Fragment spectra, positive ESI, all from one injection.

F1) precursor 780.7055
95.0856	53 <C7H11+>
97.1012	21 <C7H13+>
109.1012	38 <C8H13+>
111.1169	11 <C8H15+>
121.1012	15 <C9H13+>
123.1169	22 <C9H15+>
135.1167	14 <C10H15+>
137.1324	12 <C10H17+>
149.1322	6 <C11H17+>
151.1477	6 <C11H19+>
197.1898	7 <C13H25O+>
211.2052	17 <C14H27O+>
225.2202	7 <C15H29O+>
237.2210	12 <C16H29O+>
239.2368	8 <C16H31O+>
265.2520	9 <C18H33O+>
285.2428	7 <C17H33O3+>
481.4243	51 <C30H57O4+>
493.4238	6 <C31H57O4+>
495.4402	25 <C31H59O4+>
507.4405	38 <C32H59O4+>
509.4553	77 <C32H61O4+>
521.4557	58 <C33H61O4+>
535.4709	100 <C34H63O4+>
537.4878	8 <C34H65O4+>
549.4865	37 <C35H65O4+>
563.5029	28 <C36H67O4+>
577.5169	11 <C37H69O4+>
Interpretation: Lipid: TG 45:1 (C48H90O6, [M+NH4]+). RT 69.3 min.

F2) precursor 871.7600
93.0697	3
95.0856	11 <C7H11+>
107.0859	3
109.1011	6 <C8H13+>
121.1009	3
123.1169	3
124.9997	8 <C2H6O4P+>
135.1174	3
147.1173	2
184.0730	100 <C5H15NO4P+>
185.0765	6
281.9277	2
518.5590	2
574.4973	3
Interpretation: Fragments are those of a sphingomyelin. Mass fits SM 46:1;O2, C51H103N2O6P, as [M+H]+. RT 69.4 min.

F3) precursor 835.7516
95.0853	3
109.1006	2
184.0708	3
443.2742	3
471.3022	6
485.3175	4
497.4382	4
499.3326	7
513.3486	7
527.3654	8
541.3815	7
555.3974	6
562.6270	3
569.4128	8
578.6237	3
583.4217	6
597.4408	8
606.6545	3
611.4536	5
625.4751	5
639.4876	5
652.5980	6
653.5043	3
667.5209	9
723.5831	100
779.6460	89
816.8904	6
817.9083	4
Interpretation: Unassigned. RT 69.8 min.

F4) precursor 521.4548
93.0699	6 <C7H9+>
95.0856	56 <C7H11+>
97.1012	22 <C7H13+>
99.0805	2 <C6H11O+>
107.0854	7 <C8H11+>
109.1012	42 <C8H13+>
111.0802	3 <C7H11O+>
111.1167	14 <C8H15+>
121.1011	23 <C9H13+>
123.1168	22 <C9H15+>
135.1167	22 <C10H15+>
137.1323	12 <C10H17+>
139.1117	3 <C9H15O+>
149.1323	9 <C11H17+>
151.1480	3 <C11H19+>
153.1266	2 <C10H17O+>
163.1481	4 <C12H19+>
165.1640	2
177.1636	2
183.1742	6 <C12H23O+>
193.1947	2 <C14H25+>
211.2052	13 <C14H27O+>
219.2103	7 <C16H27+>
237.2209	14 <C16H29O+>
247.2404	3
265.2525	4 <C18H33O+>
285.2426	2
521.4560	100 <C33H61O4+ precursor>
Interpretation: The ion is C33H61O4+. RT 69.9 min.

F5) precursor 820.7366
95.0857	23 <C7H11+>
97.1013	14 <C7H13+>
109.1012	17 <C8H13+>
111.1167	6 <C8H15+>
121.1012	13 <C9H13+>
123.1170	10 <C9H15+>
135.1166	14 <C10H15+>
137.1323	6 <C10H17+>
149.1324	6 <C11H17+>
163.1475	2
211.2057	7 <C14H27O+>
219.2102	6 <C16H27+>
237.2211	18 <C16H29O+>
239.2376	5 <C16H31O+>
247.2406	4
265.2523	13 <C18H33O+>
285.2421	6 <C17H33O3+>
311.2574	4
313.2754	3
339.2873	4
521.4562	82 <C33H61O4+>
523.4744	5 <C33H63O4+>
547.4719	39 <C35H63O4+>
549.4871	100 <C35H65O4+>
575.5029	52 <C37H67O4+>
577.5191	11 <C37H69O4+>
603.5347	8 <C39H71O4+>
Interpretation: triacylglycerol; TG 48:2; C51H94O6; [M+NH4]+. Only the total of carbons and double bonds is known. RT 69.9 min.

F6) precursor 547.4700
93.0699	3 <C7H9+>
95.0855	15 <C7H11+>
97.1012	8 <C7H13+>
99.0805	1 <C6H11O+>
107.0855	3 <C8H11+>
109.1011	11 <C8H13+>
111.0804	2 <C7H11O+>
111.1167	4 <C8H15+>
121.1011	14 <C9H13+>
123.1168	8 <C9H15+>
125.0959	1 <C8H13O+>
135.1167	12 <C10H15+>
137.1323	6 <C10H17+>
139.1115	2 <C9H15O+>
149.1323	6 <C11H17+>
151.1479	2 <C11H19+>
153.1272	1 <C10H17O+>
163.1478	3 <C12H19+>
191.1790	2 <C14H23+>
209.1897	2 <C14H25O+>
211.2051	2 <C14H27O+>
219.2103	7 <C16H27+>
237.2209	12 <C16H29O+>
245.2259	2 <C18H29+>
263.2368	2 <C18H31O+>
265.2522	2 <C18H33O+>
311.2579	4 <C19H35O3+>
547.4715	100 <C35H63O4+ precursor>
Interpretation: The ion is C35H63O4+. Class: Glycerolipids. RT 70.1 min.

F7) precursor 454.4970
101.0961	3
114.1276	3
118.1227	4
132.1382	2
254.2836	10 <C17H36N+>
272.2953	10 <C17H38NO+>
282.3153	31 <C19H40N+>
284.3309	23 <C19H42N+>
286.3083	3
296.3312	5 <C20H42N+>
300.3258	100 <C19H42NO+>
310.3462	22 <C21H44N+>
314.3413	3
324.3613	2
338.3775	7 <C23H48N+>
340.3938	5 <C23H50N+>
352.3924	4 <C24H50N+>
356.3890	4 <C23H50NO+ (C7H14 lost)>
366.4093	61 <C25H52N+ (C5H12O lost)>
368.4243	6 <C25H54N+ (C5H10O lost)>
380.4235	5 <C26H54N+ (C4H10O lost)>
384.4199	40 <C25H54NO+ (C5H10 lost)>
398.4352	36 <C26H56NO+ (C4H8 lost)>
410.4695	2
454.4975	14 <C30H64NO+ precursor>
Interpretation: The ion is C30H64NO+. RT 70.1 min.

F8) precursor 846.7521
95.0856	32 <C7H11+>
97.1012	14 <C7H13+>
107.0856	5 <C8H11+>
109.1012	21 <C8H13+>
111.0804	6 <C7H11O+>
111.1168	7 <C8H15+>
121.1012	23 <C9H13+>
123.1167	15 <C9H15+>
135.1167	20 <C10H15+>
137.1324	11 <C10H17+>
149.1323	8 <C11H17+>
163.1481	5 <C12H19+>
219.2104	11 <C16H27+>
237.2210	18 <C16H29O+>
239.2363	5 <C16H31O+>
263.2360	8 <C18H31O+>
265.2522	14 <C18H33O+>
311.2577	13 <C19H35O3+>
313.2741	10 <C19H37O3+>
339.2893	13 <C21H39O3+>
521.4552	5 <C33H61O4+>
547.4717	57 <C35H63O4+>
549.4868	79 <C35H65O4+>
573.4870	35 <C37H65O4+>
575.5024	100 <C37H67O4+>
577.5172	6 <C37H69O4+>
601.5175	23 <C39H69O4+>
603.5338	14 <C39H71O4+>
Interpretation: Level 3: TG 50:3 | C53H96O6 | [M+NH4]+. Only the total of carbons and double bonds is known. RT 70.2 min.

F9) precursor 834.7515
93.0699	4
95.0856	31 <C7H11+>
97.1011	15 <C7H13+>
107.0859	4 <C8H11+>
109.1012	23 <C8H13+>
111.1167	9 <C8H15+>
121.1009	17 <C9H13+>
123.1168	15 <C9H15+>
135.1166	16 <C10H15+>
137.1322	7 <C10H17+>
149.1323	8 <C11H17+>
151.1483	4 <C11H19+>
184.0732	6
219.2102	5 <C16H27+>
225.2207	4 <C15H29O+>
237.2212	14 <C16H29O+>
251.2362	6 <C17H31O+>
265.2522	19 <C18H33O+>
535.4710	100 <C34H63O4+>
537.4877	8 <C34H65O4+>
547.4716	10 <C35H63O4+>
549.4862	37 <C35H65O4+>
561.4872	18 <C36H65O4+>
563.5026	79 <C36H67O4+>
575.5023	47 <C37H67O4+>
589.5183	30 <C38H69O4+>
603.5342	13 <C39H71O4+>
815.8817	4
Interpretation: triacylglycerol; TG 49:2; C52H96O6; [M+NH4]+. RT 70.3 min.

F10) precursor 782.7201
95.0856	25 <C7H11+>
97.1012	9 <C7H13+>
109.1012	20 <C8H13+>
111.1169	5 <C8H15+>
123.1168	13 <C9H15+>
125.1325	3
137.1323	7 <C10H17+>
146.9816	3
151.1475	3
184.0731	6
211.2054	10 <C14H27O+>
225.2209	10 <C15H29O+>
239.2364	11 <C16H31O+>
481.4258	4
495.4401	12 <C31H59O4+>
509.4555	100 <C32H61O4+>
523.4713	74 <C33H63O4+>
537.4874	84 <C34H65O4+>
551.5034	16 <C35H67O4+>
565.5209	6 <C36H69O4+>
599.5038	2
670.5378	3
725.5958	6
726.6017	24
Interpretation: Level 3: TG 45:0 | C48H92O6 | [M+NH4]+. Sum composition; the individual chains are not resolved. RT 70.3 min.

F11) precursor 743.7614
95.0856	70 <C7H11+>
97.1012	43 <C7H13+>
107.0856	16 <C8H11+>
109.1012	100 <C8H13+>
111.1168	34 <C8H15+>
113.0598	53 <C6H9O2+>
121.1010	22 <C9H13+>
123.0805	17 <C8H11O+>
123.1169	92 <C9H15+>
125.1323	22 <C9H17+>
127.0755	17 <C7H11O2+>
135.1166	15 <C10H15+>
137.0960	21 <C9H13O+>
137.1324	55 <C10H17+>
141.0912	12 <C8H13O2+>
149.1321	15 <C11H17+>
151.1116	19 <C10H15O+>
151.1479	46 <C11H19+>
155.1064	32 <C9H15O2+>
163.1479	15 <C12H19+>
165.1271	13 <C11H17O+>
165.1637	27 <C12H21+>
179.1430	14 <C12H19O+>
179.1793	18 <C13H23+>
183.1373	13 <C11H19O2+>
193.1578	13 <C13H21O+>
197.1537	15 <C12H21O2+>
725.7544	21 <C51H97O+ (H2O lost)>
Interpretation: Best formula C51H98O2 as [M+H]+; not identified further. RT 70.4 min.

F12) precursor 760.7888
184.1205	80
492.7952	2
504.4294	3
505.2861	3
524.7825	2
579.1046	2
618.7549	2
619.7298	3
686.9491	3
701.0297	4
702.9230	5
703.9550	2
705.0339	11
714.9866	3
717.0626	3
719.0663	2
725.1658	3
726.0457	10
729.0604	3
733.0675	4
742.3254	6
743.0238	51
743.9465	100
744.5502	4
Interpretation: No confident match or formula. RT 70.4 min.

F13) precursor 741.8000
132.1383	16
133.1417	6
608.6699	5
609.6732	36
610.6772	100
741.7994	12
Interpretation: Unassigned. RT 70.6 min.

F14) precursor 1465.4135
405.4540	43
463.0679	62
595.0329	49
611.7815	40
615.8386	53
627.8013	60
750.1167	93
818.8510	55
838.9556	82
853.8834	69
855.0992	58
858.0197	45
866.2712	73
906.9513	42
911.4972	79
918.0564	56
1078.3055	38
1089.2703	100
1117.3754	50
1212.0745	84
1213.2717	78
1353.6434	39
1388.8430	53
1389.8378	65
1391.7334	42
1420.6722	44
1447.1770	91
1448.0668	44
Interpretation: No confident match or formula. RT 70.8 min.

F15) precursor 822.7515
95.0855	21 <C7H11+>
97.1010	8 <C7H13+>
109.1011	14 <C8H13+>
111.1164	4 <C8H15+>
121.1010	6 <C9H13+>
123.1167	7 <C9H15+>
125.1325	2
135.1168	6 <C10H15+>
137.1322	5 <C10H17+>
149.1322	3
151.1478	2
211.2049	5 <C14H27O+>
219.2109	4 <C16H27+>
237.2206	6 <C16H29O+>
239.2366	13 <C16H31O+>
265.2523	6 <C18H33O+>
285.2397	2
313.2732	9 <C19H37O3+>
521.4541	6 <C33H61O4+>
523.4709	45 <C33H63O4+>
549.4861	100 <C35H65O4+>
551.5021	47 <C35H67O4+>
577.5183	42 <C37H69O4+>
Interpretation: [M+NH4]+ of TG 48:1, C51H96O6 (rule-based lipid annotation). RT 70.8 min.

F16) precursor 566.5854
282.3154	21 <C19H40N+>
296.3310	16 <C20H42N+>
520.5809	100 <C36H74N+ (CH2O2 lost)>
548.6159	4
Interpretation: C37H76NO2+; most likely C37H75NO2 as [M+H]+. No structure assigned. RT 70.8 min.
Candidates for C37H75NO2 [M+H]+, with the chance of each: CCCCCCCCCCCCCCCCCCNC(CCCCCCCCCCCCCCCCC)C(=O)O (in silico) (0.09); CCCCCCCCCCCCCCCCCCC(NCCCCCCCCCCCCCCCCC)C(=O)O (in silico) (0.06); CCCCCCCCCCCCCCCCCCCC(NCCCCCCCCCCCCCCCC)C(=O)O (in silico) (0.03); other (0.82)

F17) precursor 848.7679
93.0701	3
95.0856	27 <C7H11+>
97.1012	13 <C7H13+>
107.0856	4
109.1011	20 <C8H13+>
111.0803	5 <C7H11O+>
111.1168	6 <C8H15+>
121.1011	14 <C9H13+>
123.1166	14 <C9H15+>
135.1168	13 <C10H15+>
137.1324	8 <C10H17+>
149.1322	6 <C11H17+>
151.1484	3
163.1481	4
219.2105	6 <C16H27+>
237.2210	13 <C16H29O+>
239.2367	14 <C16H31O+>
247.2411	4 <C18H31+>
265.2524	14 <C18H33O+>
313.2733	13 <C19H37O3+>
339.2892	10 <C21H39O3+>
523.4691	7 <C33H63O4+>
547.4719	7 <C35H63O4+>
549.4865	89 <C35H65O4+>
551.5032	32 <C35H67O4+>
575.5024	100 <C37H67O4+>
577.5183	87 <C37H69O4+>
603.5344	17 <C39H71O4+>
Interpretation: Level 3: TG 50:2 | C53H98O6 | [M+NH4]+. RT 70.9 min.

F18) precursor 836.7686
95.0855	36 <C7H11+>
97.1011	13 <C7H13+>
107.0864	3
109.1011	26 <C8H13+>
111.1167	11 <C8H15+>
121.1012	7 <C9H13+>
123.1167	19 <C9H15+>
125.1324	3
135.1161	4 <C10H15+>
137.1324	8 <C10H17+>
151.1476	4 <C11H19+>
184.0731	8
211.2046	3
225.2209	3
237.2212	3
239.2368	10 <C16H31O+>
247.2414	5 <C18H31+>
265.2523	17 <C18H33O+>
313.2740	5 <C19H37O3+>
535.4778	3
537.4871	100 <C34H65O4+>
549.4864	53 <C35H65O4+>
551.5032	3
563.5024	96 <C36H67O4+>
565.5184	26 <C36H69O4+>
577.5184	70 <C37H69O4+>
591.5336	36 <C38H71O4+>
608.6472	3
Interpretation: Lipid: TG 49:1 (C52H98O6, [M+NH4]+). RT 71.0 min.

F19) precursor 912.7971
93.0699	28 <C7H9+>
95.0856	65 <C7H11+>
97.1012	28 <C7H13+>
107.0855	26 <C8H11+>
109.1012	46 <C8H13+>
111.1168	12 <C8H15+>
121.1011	52 <C9H13+>
123.1168	29 <C9H15+>
131.0854	13 <C10H11+>
135.1166	50 <C10H15+>
137.1322	14 <C10H17+>
145.1012	13 <C11H13+>
149.1323	20 <C11H17+>
159.1167	12 <C12H15+>
184.0732	33
191.1792	23 <C14H23+>
205.1950	13 <C15H25+>
247.2413	15 <C18H31+>
257.2258	18 <C19H29+>
265.2524	36 <C18H33O+>
271.2416	14 <C20H31+>
325.2733	15 <C20H37O3+>
339.2891	73 <C21H39O3+>
589.5182	80 <C38H69O4+>
603.5342	100 <C39H71O4+>
613.5186	69 <C40H69O4+>
615.5344	14 <C40H71O4+>
627.5346	20 <C41H71O4+>
Interpretation: triacylglycerol; TG 55:5; C58H102O6; [M+NH4]+. RT 71.0 min.

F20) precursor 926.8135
91.0543	12 <C7H7+>
93.0698	21 <C7H9+>
95.0856	41 <C7H11+>
97.1012	16 <C7H13+>
107.0855	16 <C8H11+>
109.1012	29 <C8H13+>
119.0855	11 <C9H11+>
121.1011	32 <C9H13+>
123.1168	15 <C9H15+>
131.0855	11 <C10H11+>
133.1008	12 <C10H13+>
135.1167	28 <C10H15+>
149.1324	11 <C11H17+>
159.1166	11 <C12H15+>
184.0730	31
203.1790	11 <C15H23+>
205.1946	23 <C15H25+>
265.2522	20 <C18H33O+>
271.2417	22 <C20H31+>
289.2523	13 <C20H33O+>
337.2734	11 <C21H37O3+>
339.2891	38 <C21H39O3+>
341.3044	23 <C21H41O3+>
603.5336	100 <C39H71O4+>
605.5488	35 <C39H73O4+>
625.5201	18 <C41H69O4+>
627.5338	33 <C41H71O4+>
629.5491	12 <C41H73O4+>
Interpretation: [M+NH4]+ of TG 56:5, C59H104O6 (rule-based lipid annotation). RT 71.5 min.

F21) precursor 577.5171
93.0698	9 <C7H9+>
95.0856	73 <C7H11+>
97.1012	38 <C7H13+>
99.0804	2
107.0856	8 <C8H11+>
109.1012	52 <C8H13+>
111.0805	4 <C7H11O+>
111.1168	15 <C8H15+>
121.1011	29 <C9H13+>
123.1168	24 <C9H15+>
125.0961	3
125.1325	4 <C9H17+>
135.1167	26 <C10H15+>
137.1324	12 <C10H17+>
139.1114	3 <C9H15O+>
149.1323	15 <C11H17+>
151.1481	8 <C11H19+>
153.1271	3 <C10H17O+>
163.1479	5 <C12H19+>
165.1635	6 <C12H21+>
177.1641	3
219.2095	2
221.2259	3
239.2366	13 <C16H31O+>
247.2414	10 <C18H31+>
265.2524	21 <C18H33O+>
313.2724	2
577.5182	100 <C37H69O4+ precursor>
Interpretation: The ion is C37H69O4+. Class: Glycerolipids. RT 71.6 min.

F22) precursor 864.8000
95.0855	28 <C7H11+>
97.1012	15 <C7H13+>
109.1012	21 <C8H13+>
111.1166	8 <C8H15+>
121.1012	6 <C9H13+>
123.1168	13 <C9H15+>
135.1165	5 <C10H15+>
137.1323	6 <C10H17+>
149.1322	3
151.1484	4 <C11H19+>
204.1011	5 <C12H14NO2+>
220.1325	3
235.2410	3
239.2365	9 <C16H31O+>
247.2417	3
265.2520	14 <C18H33O+>
313.2753	3
327.2891	2
339.2897	3
537.4840	6
551.5067	2
563.5032	11 <C36H67O4+>
565.5176	100 <C36H69O4+>
577.5181	88 <C37H69O4+>
591.5336	90 <C38H71O4+>
593.5475	4 <C38H73O4+>
605.5486	11 <C39H73O4+>
808.6827	5
Interpretation: triacylglycerol; TG 51:1; C54H102O6; [M+NH4]+. RT 71.7 min.

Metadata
Species: Homo sapiens
MS platform: LTQ Orbitrap Velos
This injection: method: lipidomics LC-MS/MS positive mode, HSS T3 column, LTQ Orbitrap Velos; treatment: icMERS-CoV infection; material: primary human airway epithelial cells; time: 24 h
Dataset: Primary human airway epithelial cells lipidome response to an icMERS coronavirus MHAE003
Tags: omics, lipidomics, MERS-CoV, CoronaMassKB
